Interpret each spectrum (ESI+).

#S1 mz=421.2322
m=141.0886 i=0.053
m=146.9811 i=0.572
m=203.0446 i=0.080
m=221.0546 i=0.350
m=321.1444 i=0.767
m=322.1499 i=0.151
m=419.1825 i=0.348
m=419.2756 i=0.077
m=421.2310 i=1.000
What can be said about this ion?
Likely formula C18H39O7P ([M+Na]+, ion C18H39NaO7P+). Class: Organic phosphoric acids and derivatives. Eluted at 7.3 min.
Chance of each structure for C18H39O7P [M+Na]+: Tri(butoxyethyl)phosphate, CCCCOCCOP(=O)(OCCOCCCC)OCCOCCCC, p=0.17; none of these, p=0.83
Annotated peaks: 141.0886 = C6H14NaO2+; 146.9811 = C2H5NaO4P+; 203.0446 = C6H13NaO4P+; 221.0546 = C6H15NaO5P+; 321.1444 = C12H27NaO6P+; 421.2310 = precursor

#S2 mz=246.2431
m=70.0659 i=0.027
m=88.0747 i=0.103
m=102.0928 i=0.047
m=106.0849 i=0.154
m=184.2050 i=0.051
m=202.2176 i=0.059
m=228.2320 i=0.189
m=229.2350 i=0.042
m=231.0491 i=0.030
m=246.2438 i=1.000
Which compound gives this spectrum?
Ion formula C14H32NO2+; adduct and structure open. Eluted at 5.1 min.
Annotated peaks: 184.2050 = C12H26N+ (C2H6O2 lost); 202.2176 = C12H28NO+ (C2H4O lost); 228.2320 = C14H30NO+ (H2O lost); 246.2438 = precursor

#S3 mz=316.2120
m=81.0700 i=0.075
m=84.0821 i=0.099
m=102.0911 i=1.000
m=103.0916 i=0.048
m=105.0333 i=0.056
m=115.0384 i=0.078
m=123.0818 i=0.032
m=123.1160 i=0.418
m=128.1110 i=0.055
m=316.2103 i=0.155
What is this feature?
Likely formula C16H29NO5 ([M+H]+, ion C16H30NO5+). Class: Fatty Acyls. Eluted at 3.0 min.
Chance of each structure for C16H29NO5 [M+H]+: COC(=O)CCC(=O)OCCN1C(C)(C)CC(O)CC1(C)C, p=0.11; CC1(C)CC(OC(=O)CCCC(=O)O)CC(C)(C)N1CCO (in silico), p=0.03; COC(=O)CCC(=O)OC1CC(C)(C)N(CCO)C(C)(C)C1 (in silico), p=0.03; none of these, p=0.83
Annotated peaks: 81.0700 = C6H9+; 84.0821 = C5H10N+; 102.0911 = C5H12NO+; 105.0333 = C7H5O+; 115.0384 = C5H7O3+; 123.1160 = C9H15+; 316.2103 = precursor

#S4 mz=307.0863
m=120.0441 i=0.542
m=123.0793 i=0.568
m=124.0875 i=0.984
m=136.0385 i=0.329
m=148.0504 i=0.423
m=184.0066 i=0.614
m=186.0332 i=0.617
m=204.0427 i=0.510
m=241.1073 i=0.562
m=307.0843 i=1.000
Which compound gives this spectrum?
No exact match. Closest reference: Sulfisomidine, Cc1cc(NS(=O)(=O)c2ccc(N)cc2)nc(C)n1 ([M+H]+ 279.0910), shifted by +27.9949 (+CO). So [M+H]+ of C13H14N4O3S. Treat the relationship as a lead only. Eluted at 3.3 min.
Annotated peaks: 120.0441 = C7H6NO+; 124.0875 = C6H10N3+; 136.0385 = C7H6NO2+; 184.0066 = C7H6NO3S+; 186.0332 = C6H8N3O2S+; 204.0427 = C6H10N3O3S+; 241.1073 = C13H13N4O+ (H2O2S lost); 307.0843 = precursor

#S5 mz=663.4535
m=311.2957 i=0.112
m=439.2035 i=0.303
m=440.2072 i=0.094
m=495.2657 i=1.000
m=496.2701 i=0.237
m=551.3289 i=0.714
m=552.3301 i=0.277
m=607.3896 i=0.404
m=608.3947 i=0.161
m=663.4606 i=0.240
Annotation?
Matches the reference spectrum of Tris(2,4-di-tert-butylphenyl)phosphate. Formula C42H63O4P, ion [M+H]+, structure CC(C)(C)c1ccc(OP(=O)(Oc2ccc(C(C)(C)C)cc2C(C)(C)C)Oc2ccc(C(C)(C)C)cc2C(C)(C)C)c(C(C)(C)C)c1. (Organic phosphoric acids and derivatives). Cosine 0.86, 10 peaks. Eluted at 12.0 min.
Annotated peaks: 439.2035 = C26H32O4P+; 495.2657 = C30H40O4P+; 551.3289 = C34H48O4P+; 607.3896 = C38H56O4P+ (C4H8 lost); 663.4606 = precursor

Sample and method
Sample origin: Homo sapiens
Mass spectrometer: maXis
Preparation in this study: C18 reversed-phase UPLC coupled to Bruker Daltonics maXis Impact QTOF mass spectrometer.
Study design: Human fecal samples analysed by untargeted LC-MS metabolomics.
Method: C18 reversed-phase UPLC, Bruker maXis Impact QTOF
Material: feces
Dataset: ONR - Human- QTOF
